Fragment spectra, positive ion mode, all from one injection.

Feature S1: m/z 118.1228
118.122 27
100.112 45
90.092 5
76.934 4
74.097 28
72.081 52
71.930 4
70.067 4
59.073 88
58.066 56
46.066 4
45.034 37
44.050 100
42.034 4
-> C6H15NO, [M+H]+: N,N-Diethylethanolamine or an isomer (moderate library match). CCN(CC)CCO.
Annotated peaks: 44.050 C2H6N+ (loss of C4H10O); 45.034 C2H5O+ (loss of C4H11N); 46.066 C2H8N+ (loss of C4H8O); 58.066 C3H8N+ (loss of C3H8O); 72.081 C4H10N+ (loss of C2H6O); 74.097 C4H12N+ (loss of C2H4O); 100.112 C6H14N+ (loss of H2O); 118.122 precursor

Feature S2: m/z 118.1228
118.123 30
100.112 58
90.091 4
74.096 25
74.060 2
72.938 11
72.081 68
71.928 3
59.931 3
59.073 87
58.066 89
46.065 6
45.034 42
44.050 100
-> Formula C6H15NO, ion [M+H]+. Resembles N,N-Diethylethanolamine (CCN(CC)CCO) but not peak for peak; possibly an isomer.
Annotated peaks: 44.050 C2H6N+ (loss of C4H10O); 45.034 C2H5O+ (loss of C4H11N); 46.065 C2H8N+ (loss of C4H8O); 58.066 C3H8N+ (loss of C3H8O); 72.081 C4H10N+ (loss of C2H6O); 74.096 C4H12N+ (loss of C2H4O); 100.112 C6H14N+ (loss of H2O); 118.123 precursor

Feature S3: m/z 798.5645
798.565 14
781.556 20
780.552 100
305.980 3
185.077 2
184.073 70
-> Lipid PC 36:4;O (C44H80NO9P, [M+H]+); chains and positions are not fixed. (p = 0.92).
Annotated peaks: 184.073 C5H15NO4P+; 780.552 C44H79NO8P+ (loss of H2O); 798.565 precursor

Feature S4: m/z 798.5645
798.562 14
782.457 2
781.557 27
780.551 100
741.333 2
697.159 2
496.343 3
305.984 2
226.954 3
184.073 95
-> Lipid PC 36:4;O (C44H80NO9P, [M+H]+); chains and positions are not fixed. (p = 0.92).
Annotated peaks: 184.073 C5H15NO4P+; 780.551 C44H79NO8P+ (loss of H2O); 798.562 precursor

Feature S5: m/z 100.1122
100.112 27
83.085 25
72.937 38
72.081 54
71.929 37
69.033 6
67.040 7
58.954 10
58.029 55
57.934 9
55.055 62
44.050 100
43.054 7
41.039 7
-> Likely formula C6H13N ([M+H]+, ion C6H14N+). (p = 0.96).
Annotated peaks: 41.039 C3H5+ (loss of C3H9N); 43.054 C3H7+ (loss of C3H7N); 44.050 C2H6N+ (loss of C4H8); 55.055 C4H7+ (loss of C2H7N); 72.081 C4H10N+ (loss of C2H4); 83.085 C6H11+ (loss of NH3); 100.112 precursor
Chance of each structure for C6H13N [M+H]+: CC1CCCCN1 0.13; Cyclohexylamine, NC1CCCCC1 0.06; 2,5-dimethylpyrrolidine, CC1CCC(C)N1 0.03; something else 0.78

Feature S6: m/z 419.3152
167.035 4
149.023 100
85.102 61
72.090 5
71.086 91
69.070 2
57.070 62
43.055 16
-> [M+H]+ of Bis(3,5,5-trimethylhexyl) phthalate (C26H42O4); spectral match. CC(CCOC(=O)c1ccccc1C(=O)OCCC(C)CC(C)(C)C)CC(C)(C)C Alternative with the same formula: Maxacalcitol (C=C1C(=CC=C2CCCC3(C)C2CCC3C(C)OCCC(C)(C)O)CC(O)CC1O).
Annotated peaks: 43.055 C3H7+; 57.070 C4H9+; 71.086 C5H11+; 85.102 C6H13+; 149.023 C8H5O3+

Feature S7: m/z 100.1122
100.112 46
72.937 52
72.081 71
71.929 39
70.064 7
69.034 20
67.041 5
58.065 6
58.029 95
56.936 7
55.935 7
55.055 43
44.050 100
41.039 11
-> Likely formula C6H13N ([M+H]+, ion C6H14N+). (p = 0.96).
Annotated peaks: 41.039 C3H5+ (loss of C3H9N); 44.050 C2H6N+ (loss of C4H8); 55.055 C4H7+ (loss of C2H7N); 58.065 C3H8N+ (loss of C3H6); 70.064 C4H8N+ (loss of C2H6); 72.081 C4H10N+ (loss of C2H4); 100.112 precursor
Chance of each structure for C6H13N [M+H]+: CC1CCCCN1 0.13; Cyclohexylamine, NC1CCCCC1 0.06; 2,5-dimethylpyrrolidine, CC1CCC(C)N1 0.03; something else 0.78

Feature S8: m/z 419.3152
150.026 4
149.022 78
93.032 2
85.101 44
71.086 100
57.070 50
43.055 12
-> Level 2: Bis(3,5,5-trimethylhexyl) phthalate | C26H42O4 | [M+H]+ | CC(CCOC(=O)c1ccccc1C(=O)OCCC(C)CC(C)(C)C)CC(C)(C)C A positional isomer or stereoisomer could give the same spectrum.
Annotated peaks: 43.055 C3H7+; 57.070 C4H9+; 71.086 C5H11+; 85.101 C6H13+; 149.022 C8H5O3+

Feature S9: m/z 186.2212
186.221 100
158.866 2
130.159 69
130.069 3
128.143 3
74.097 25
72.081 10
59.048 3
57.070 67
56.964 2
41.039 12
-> Ion formula C12H28N+; adduct and structure open. (p = 1.00).
Annotated peaks: 41.039 C3H5+; 57.070 C4H9+; 72.081 C4H10N+; 74.097 C4H12N+; 128.143 C8H18N+ (loss of C4H10); 130.159 C8H20N+ (loss of C4H8); 186.221 precursor

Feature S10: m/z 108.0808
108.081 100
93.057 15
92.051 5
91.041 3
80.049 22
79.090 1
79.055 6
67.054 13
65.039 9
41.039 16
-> Level 3: C7H9N | [M+H]+ | 2,6-Dimethylpyridine or isomer | Cc1cccc(C)n1.
Annotated peaks: 41.039 C3H5+ (loss of C4H5N); 65.039 C5H5+ (loss of C2H5N); 67.054 C5H7+ (loss of C2H3N); 79.055 C6H7+ (loss of CH3N); 80.049 C5H6N+ (loss of C2H4); 93.057 C6H7N+•; 108.081 precursor

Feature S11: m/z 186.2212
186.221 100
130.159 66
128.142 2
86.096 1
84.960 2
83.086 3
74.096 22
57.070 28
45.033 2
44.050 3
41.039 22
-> Neutral formula C12H27N ([M+H]+); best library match Tributylamine, SMILES CCCCN(CCCC)CCCC.
Annotated peaks: 57.070 C4H9+; 74.096 C4H12N+; 86.096 C5H12N+; 130.159 C8H20N+ (loss of C4H8); 186.221 precursor

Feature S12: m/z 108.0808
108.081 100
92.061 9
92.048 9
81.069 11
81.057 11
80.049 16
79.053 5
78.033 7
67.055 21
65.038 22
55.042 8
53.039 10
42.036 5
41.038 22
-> Ion formula C7H10N+; adduct and structure open. (p = 1.00).
Annotated peaks: 41.038 C3H5+ (loss of C4H5N); 53.039 C4H5+ (loss of C3H5N); 65.038 C5H5+ (loss of C2H5N); 67.055 C5H7+ (loss of C2H3N); 78.033 C5H4N+ (loss of C2H6); 79.053 C6H7+ (loss of CH3N); 80.049 C5H6N+ (loss of C2H4); 92.048 C6H6N+ (loss of CH4); 92.061 C7H8+•; 108.081 precursor

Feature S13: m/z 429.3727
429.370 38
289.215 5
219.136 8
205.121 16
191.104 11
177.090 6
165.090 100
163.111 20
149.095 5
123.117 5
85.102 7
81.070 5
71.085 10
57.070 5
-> Ion formula C29H49O2+; adduct and structure open. (p = 0.99).
Annotated peaks: 57.070 C4H9+; 71.085 C5H11+; 81.070 C6H9+; 85.102 C6H13+; 123.117 C9H15+; 149.095 C10H13O+; 163.111 C11H15O+; 165.090 C10H13O2+; 177.090 C11H13O2+; 205.121 C13H17O2+; 219.136 C14H19O2+; 289.215 C19H29O2+; 429.370 precursor

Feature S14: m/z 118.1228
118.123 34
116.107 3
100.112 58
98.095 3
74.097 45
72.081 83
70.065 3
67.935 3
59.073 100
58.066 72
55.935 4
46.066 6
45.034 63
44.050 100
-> Tentative: N,N-Diethylethanolamine (C6H15NO, [M+H]+), N(CC)(CC)CCO, or a close isomer.
Annotated peaks: 44.050 C2H6N+ (loss of C4H10O); 45.034 C2H5O+ (loss of C4H11N); 46.066 C2H8N+ (loss of C4H8O); 58.066 C3H8N+ (loss of C3H8O); 70.065 C4H8N+ (loss of C2H8O); 72.081 C4H10N+ (loss of C2H6O); 74.097 C4H12N+ (loss of C2H4O); 100.112 C6H14N+ (loss of H2O); 118.123 precursor

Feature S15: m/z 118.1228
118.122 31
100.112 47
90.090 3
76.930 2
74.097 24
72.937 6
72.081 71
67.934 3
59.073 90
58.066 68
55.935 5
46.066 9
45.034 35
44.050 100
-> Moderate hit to N,N-Diethylethanolamine, CCN(CC)CCO; C6H15NO as [M+H]+. The formula is firmer than the structure.
Annotated peaks: 44.050 C2H6N+ (loss of C4H10O); 45.034 C2H5O+ (loss of C4H11N); 46.066 C2H8N+ (loss of C4H8O); 58.066 C3H8N+ (loss of C3H8O); 72.081 C4H10N+ (loss of C2H6O); 74.097 C4H12N+ (loss of C2H4O); 100.112 C6H14N+ (loss of H2O); 118.122 precursor

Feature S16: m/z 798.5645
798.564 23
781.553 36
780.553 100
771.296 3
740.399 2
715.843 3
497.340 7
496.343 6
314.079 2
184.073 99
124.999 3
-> Lipid PC 36:4;O (C44H80NO9P, [M+H]+); chains and positions are not fixed. (p = 0.91).
Annotated peaks: 184.073 C5H15NO4P+; 497.340 C28H50O5P+; 780.553 C44H79NO8P+ (loss of H2O); 798.564 precursor

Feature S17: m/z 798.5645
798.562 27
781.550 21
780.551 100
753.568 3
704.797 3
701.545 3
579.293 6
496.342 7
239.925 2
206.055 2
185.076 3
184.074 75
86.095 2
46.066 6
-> Lipid PC 36:4;O (C44H80NO9P, [M+H]+); chains and positions are not fixed. (p = 0.90).
Annotated peaks: 46.066 C2H8N+; 184.074 C5H15NO4P+; 496.342 C24H51NO7P+; 780.551 C44H79NO8P+ (loss of H2O); 798.562 precursor

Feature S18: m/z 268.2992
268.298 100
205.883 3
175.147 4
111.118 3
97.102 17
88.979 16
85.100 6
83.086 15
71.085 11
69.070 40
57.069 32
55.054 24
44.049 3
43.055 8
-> Ion formula C18H38N+; adduct and structure open. Class: Harmala alkaloids. (p = 1.00).
Annotated peaks: 43.055 C3H7+; 44.049 C2H6N+; 55.054 C4H7+; 57.069 C4H9+; 69.070 C5H9+; 71.085 C5H11+; 83.086 C6H11+; 97.102 C7H13+; 111.118 C8H15+; 268.298 precursor

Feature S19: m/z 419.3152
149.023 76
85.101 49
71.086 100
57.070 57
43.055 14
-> Level 2: Bis(3,5,5-trimethylhexyl) phthalate | C26H42O4 | [M+H]+ | c1ccc(C(=O)OCCC(C)CC(C)(C)C)c(C(=O)OCCC(C)CC(C)(C)C)c1 Regioisomers cannot be ruled out by MS2.
Annotated peaks: 43.055 C3H7+; 57.070 C4H9+; 71.086 C5H11+; 85.101 C6H13+; 149.023 C8H5O3+

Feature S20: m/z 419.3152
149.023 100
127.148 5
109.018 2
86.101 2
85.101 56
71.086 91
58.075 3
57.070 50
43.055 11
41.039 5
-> [M+H]+, C26H42O4, c1(C(=O)OCCC(C)CC(C)(C)C)ccccc1C(=O)OCCC(C)CC(C)(C)C, Bis(3,5,5-trimethylhexyl) phthalate [level 2] Could also be Maxacalcitol (C=C1C(=CC=C2CCCC3(C)C2CCC3C(C)OCCC(C)(C)O)CC(O)CC1O).
Annotated peaks: 43.055 C3H7+; 57.070 C4H9+; 71.086 C5H11+; 85.101 C6H13+; 127.148 C9H19+; 149.023 C8H5O3+

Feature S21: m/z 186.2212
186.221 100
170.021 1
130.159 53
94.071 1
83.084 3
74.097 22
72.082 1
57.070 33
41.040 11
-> Ion formula C12H28N+; adduct and structure open. (p = 1.00).
Annotated peaks: 57.070 C4H9+; 74.097 C4H12N+; 130.159 C8H20N+ (loss of C4H8); 186.221 precursor

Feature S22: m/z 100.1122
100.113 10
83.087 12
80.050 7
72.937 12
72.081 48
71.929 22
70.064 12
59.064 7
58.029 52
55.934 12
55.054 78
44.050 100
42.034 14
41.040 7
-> Likely formula C6H13N ([M+H]+, ion C6H14N+). (p = 0.97).
Annotated peaks: 42.034 C2H4N+ (loss of C4H10); 44.050 C2H6N+ (loss of C4H8); 55.054 C4H7+ (loss of C2H7N); 72.081 C4H10N+ (loss of C2H4)
Chance of each structure for C6H13N [M+H]+: CC1CCCCN1 0.13; Cyclohexylamine, NC1CCCCC1 0.06; 2,5-dimethylpyrrolidine, CC1CCC(C)N1 0.03; something else 0.78

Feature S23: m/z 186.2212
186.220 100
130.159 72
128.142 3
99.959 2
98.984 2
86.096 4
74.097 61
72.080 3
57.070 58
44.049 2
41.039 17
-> Level 2: Tributylamine | C12H27N | [M+H]+ | C(CC)CN(CCCC)CCCC.
Annotated peaks: 57.070 C4H9+; 72.080 C4H10N+; 74.097 C4H12N+; 86.096 C5H12N+; 130.159 C8H20N+ (loss of C4H8); 186.220 precursor

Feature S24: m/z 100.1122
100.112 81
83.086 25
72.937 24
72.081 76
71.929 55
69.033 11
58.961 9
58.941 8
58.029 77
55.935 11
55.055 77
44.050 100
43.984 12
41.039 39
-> Likely formula C6H13N ([M+H]+, ion C6H14N+). (p = 0.96).
Annotated peaks: 41.039 C3H5+ (loss of C3H9N); 44.050 C2H6N+ (loss of C4H8); 55.055 C4H7+ (loss of C2H7N); 72.081 C4H10N+ (loss of C2H4); 83.086 C6H11+ (loss of NH3); 100.112 precursor
Chance of each structure for C6H13N [M+H]+: CC1CCCCN1 0.13; Cyclohexylamine, NC1CCCCC1 0.06; 2,5-dimethylpyrrolidine, CC1CCC(C)N1 0.03; something else 0.78

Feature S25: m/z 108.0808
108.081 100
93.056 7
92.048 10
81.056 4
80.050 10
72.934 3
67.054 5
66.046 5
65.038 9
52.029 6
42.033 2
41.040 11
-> Ion formula C7H10N+; adduct and structure open. (p = 1.00).
Annotated peaks: 41.040 C3H5+ (loss of C4H5N); 42.033 C2H4N+ (loss of C5H6); 65.038 C5H5+ (loss of C2H5N); 67.054 C5H7+ (loss of C2H3N); 80.050 C5H6N+ (loss of C2H4); 108.081 precursor

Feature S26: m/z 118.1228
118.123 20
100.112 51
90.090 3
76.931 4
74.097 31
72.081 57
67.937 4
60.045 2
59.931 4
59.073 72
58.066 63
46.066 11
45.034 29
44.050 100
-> Tentative: N,N-Diethylethanolamine (C6H15NO, [M+H]+), CCN(CC)CCO, or a close isomer.
Annotated peaks: 44.050 C2H6N+ (loss of C4H10O); 45.034 C2H5O+ (loss of C4H11N); 46.066 C2H8N+ (loss of C4H8O); 58.066 C3H8N+ (loss of C3H8O); 72.081 C4H10N+ (loss of C2H6O); 74.097 C4H12N+ (loss of C2H4O); 100.112 C6H14N+ (loss of H2O); 118.123 precursor

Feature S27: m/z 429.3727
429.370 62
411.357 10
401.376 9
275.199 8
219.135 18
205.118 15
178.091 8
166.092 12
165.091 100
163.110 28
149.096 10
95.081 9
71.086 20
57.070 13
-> Ion formula C29H49O2+; adduct and structure open. (p = 0.99).
Annotated peaks: 57.070 C4H9+; 71.086 C5H11+; 149.096 C10H13O+; 165.091 C10H13O2+; 275.199 C18H27O2+; 401.376 C28H49O+ (loss of CO); 429.370 precursor
Chance of each structure: Cc1c(C)c2c(c(C)c1O)C=CC(C)(CCCC(C)CCCC(C)CCCC(C)C)O2 as [M+H]+ 0.12; Tocopherylquinone, CC1=C(C)C(=O)C(CCC(C)(O)CCCC(C)CCCC(C)CCCC(C)C)=C(C)C1=O as [M+H-H2O]+ 0.09; Cc1c(C)c2c(c(C)c1O)CCC(C)(CCCC(C)CCCC(C)CCCC(C)(C)O)O2 as [M+H-H2O]+ 0.04; 13-hydroxy-alpha-tocopherol, Cc1c(C)c2c(c(C)c1O)CCC(C)(CCCC(C)CCCC(C)CCCC(C)CO)O2 as [M+H-H2O]+ 0.03; something else 0.72

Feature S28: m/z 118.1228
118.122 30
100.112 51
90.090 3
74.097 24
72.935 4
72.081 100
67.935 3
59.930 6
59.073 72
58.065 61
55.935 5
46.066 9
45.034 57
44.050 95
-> Level 2: N,N-Diethylethanolamine | C6H15NO | [M+H]+ | CCN(CC)CCO.
Annotated peaks: 44.050 C2H6N+ (loss of C4H10O); 45.034 C2H5O+ (loss of C4H11N); 46.066 C2H8N+ (loss of C4H8O); 58.065 C3H8N+ (loss of C3H8O); 72.081 C4H10N+ (loss of C2H6O); 74.097 C4H12N+ (loss of C2H4O); 100.112 C6H14N+ (loss of H2O); 118.122 precursor

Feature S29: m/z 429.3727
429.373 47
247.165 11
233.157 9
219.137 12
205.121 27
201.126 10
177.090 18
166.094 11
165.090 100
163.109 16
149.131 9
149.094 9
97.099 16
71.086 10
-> Ion formula C29H49O2+; adduct and structure open. (p = 0.99).
Annotated peaks: 149.131 C11H17+; 165.090 C10H13O2+; 177.090 C11H13O2+; 205.121 C13H17O2+; 219.137 C14H19O2+; 429.373 precursor

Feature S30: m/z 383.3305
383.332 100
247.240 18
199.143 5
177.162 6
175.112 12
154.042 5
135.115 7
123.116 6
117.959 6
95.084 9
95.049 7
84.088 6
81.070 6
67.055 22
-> Tentative composition C27H43O+. (p = 0.88).
Annotated peaks: 67.055 C5H7+; 81.070 C6H9+; 95.049 C6H7O+; 95.084 C7H11+; 123.116 C9H15+; 175.112 C12H15O+; 177.162 C13H21+; 247.240 C18H31+; 383.332 precursor

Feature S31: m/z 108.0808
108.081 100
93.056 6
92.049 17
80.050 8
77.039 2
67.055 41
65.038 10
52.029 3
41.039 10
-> [M+H]+ of 2,6-Dimethylpyridine (C7H9N); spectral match. Cc1cccc(C)n1.
Annotated peaks: 41.039 C3H5+ (loss of C4H5N); 65.038 C5H5+ (loss of C2H5N); 80.050 C5H6N+ (loss of C2H4); 92.049 C6H6N+ (loss of CH4); 108.081 precursor

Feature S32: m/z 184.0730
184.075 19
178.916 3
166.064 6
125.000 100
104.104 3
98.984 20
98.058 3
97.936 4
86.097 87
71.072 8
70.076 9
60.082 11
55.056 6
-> Ion formula C5H15NO4P+; adduct and structure open. (p = 1.00).
Annotated peaks: 86.097 C5H12N+ (loss of H3PO4); 98.984 H4O4P+ (loss of C5H11N); 125.000 C2H6O4P+ (loss of C3H9N); 184.075 precursor

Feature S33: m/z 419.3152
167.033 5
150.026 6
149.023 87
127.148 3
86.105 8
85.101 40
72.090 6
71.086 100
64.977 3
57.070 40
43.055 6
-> [M+H]+ of Bis(3,5,5-trimethylhexyl) phthalate (C26H42O4); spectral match. CC(CCOC(=O)c1ccccc1C(=O)OCCC(C)CC(C)(C)C)CC(C)(C)C No standard was run, so an isomer is possible.
Annotated peaks: 43.055 C3H7+; 57.070 C4H9+; 71.086 C5H11+; 85.101 C6H13+; 127.148 C9H19+; 149.023 C8H5O3+; 167.033 C8H7O4+

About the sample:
Species: Homo sapiens
Instrument: 6545 Q-TOF LC/MS
Study: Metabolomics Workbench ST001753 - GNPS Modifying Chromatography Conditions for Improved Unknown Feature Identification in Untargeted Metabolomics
Tags: GNPS
